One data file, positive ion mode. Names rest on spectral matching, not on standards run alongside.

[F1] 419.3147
# VS (above 70% of base peak)
149.023 [C8H5O3+]
# M (10-30%)
419.311 [C26H43O4+ (precursor)]
# W (below 10%)
380.076	362.069	331.301	271.115	216.176	211.096	197.079	167.034 [C8H7O4+]	148.991	138.992	137.057	123.116	123.082	123.042	120.981
Composition C26H43O4+; not identified further. Estimated probability 0.91. Retention 795 s.
Chance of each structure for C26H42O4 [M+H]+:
  Diisononyl phthalate, CC(C)CCCCCCOC(=O)c1ccccc1C(=O)OCCCCCCC(C)C, p=11%
  Octyl decyl phthalate, CCCCCCCCCCOC(=O)c1ccccc1C(=O)OCCCCCCCC, p=5%
  Dinonyl phthalate, CCCCCCCCCOC(=O)c1ccccc1C(=O)OCCCCCCCCC, p=5%
  1-O-heptyl 2-O-(9-methyldecyl) benzene-1,2-dicarboxylate, CCCCCCCOC(=O)c1ccccc1C(=O)OCCCCCCCCC(C)C, p=3%
  not listed, p=76%

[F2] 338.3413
# VS (above 70% of base peak)
338.341 [C22H44NO+ (precursor)]
# S (30-70%)
321.315 [C22H41O+ (NH3 lost)]
# M (10-30%)
303.305 [C22H39+ (H2O + NH3 lost)]	135.117 [C10H15+]	114.091 [C6H12NO+]	97.101 [C7H13+]
# W (below 10%)
226.217 [C14H28NO+ (C8H16 lost)]	184.169 [C11H22NO+ (C11H22 lost)]	170.154 [C10H20NO+ (C12H24 lost)]	163.148 [C12H19+ (C10H25NO lost)]	156.138 [C9H18NO+ (C13H26 lost)]	149.132 [C11H17+ (C11H27NO lost)]	142.123 [C8H16NO+ (C14H28 lost)]	128.107 [C7H14NO+]	125.096	123.117 [C9H15+]	121.101 [C9H13+]	111.117 [C8H15+]	111.080	109.101 [C8H13+]	100.076	95.085
C22H43NO, seen as [M+H]+: FA 22:1 amide. Retention 830 s.

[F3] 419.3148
# VS (above 70% of base peak)
149.023 [C8H5O3+]
# M (10-30%)
419.311 [C26H43O4+ (precursor)]
# W (below 10%)
401.304	197.079	138.993	137.057	123.042
Composition C26H43O4+; not identified further. Estimated probability 0.91. Retention 854 s.
Chance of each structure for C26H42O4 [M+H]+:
  Diisononyl phthalate, CC(C)CCCCCCOC(=O)c1ccccc1C(=O)OCCCCCCC(C)C, p=4%
  Octyl decyl phthalate, CCCCCCCCCCOC(=O)c1ccccc1C(=O)OCCCCCCCC, p=3%
  2-O-(5-methylhexyl) 1-O-undecyl benzene-1,2-dicarboxylate, CCCCCCCCCCCOC(=O)c1ccccc1C(=O)OCCCCC(C)C, p=3%
  not listed, p=90%

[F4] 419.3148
# VS (above 70% of base peak)
149.023 [C8H5O3+]
# M (10-30%)
419.312 [C26H43O4+ (precursor)]
# W (below 10%)
401.307	380.079	362.065	344.054	332.019	271.112	211.094	197.079	138.993	123.080	123.042	109.101
Composition C26H43O4+; not identified further. Likely class: Benzene and substituted derivatives. Estimated probability 0.93. Retention 865 s.

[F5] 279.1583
# VS (above 70% of base peak)
149.023 [C8H5O3+ (C8H18O lost)]
# W (below 10%)
279.155	143.961
Likely formula C16H22O4 ([M+H]+, ion C16H23O4+). Estimated probability 0.93. Retention 1736 s.
Chance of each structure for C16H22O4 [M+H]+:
  Diisobutyl phthalate, CC(C)COC(=O)c1ccccc1C(=O)OCC(C)C, p=18%
  Octyl hydrogen phthalate, CCCCCCCCOC(=O)c1ccccc1C(=O)O, p=7%
  Dibutyl phthalate, CCCCOC(=O)c1ccccc1C(=O)OCCCC, p=6%
  not listed, p=69%

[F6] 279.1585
# VS (above 70% of base peak)
149.023 [C8H5O3+ (C8H18O lost)]
# W (below 10%)
279.157 [C16H23O4+ (precursor)]
Likely formula C16H22O4 ([M+H]+, ion C16H23O4+). Estimated probability 0.95. Retention 1945 s.
Chance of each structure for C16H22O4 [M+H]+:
  Octyl hydrogen phthalate, CCCCCCCCOC(=O)c1ccccc1C(=O)O, p=22%
  Dibutyl phthalate, CCCCOC(=O)c1ccccc1C(=O)OCCCC, p=7%
  Diisobutyl phthalate, CC(C)COC(=O)c1ccccc1C(=O)OCC(C)C, p=6%
  not listed, p=65%

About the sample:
Acquired on: LTQ Velos ETD
Study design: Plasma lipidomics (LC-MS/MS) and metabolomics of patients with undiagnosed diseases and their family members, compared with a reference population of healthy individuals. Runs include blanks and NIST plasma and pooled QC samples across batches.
Method: LC-MS/MS lipidomics, positive mode
Run type: blank
Dataset: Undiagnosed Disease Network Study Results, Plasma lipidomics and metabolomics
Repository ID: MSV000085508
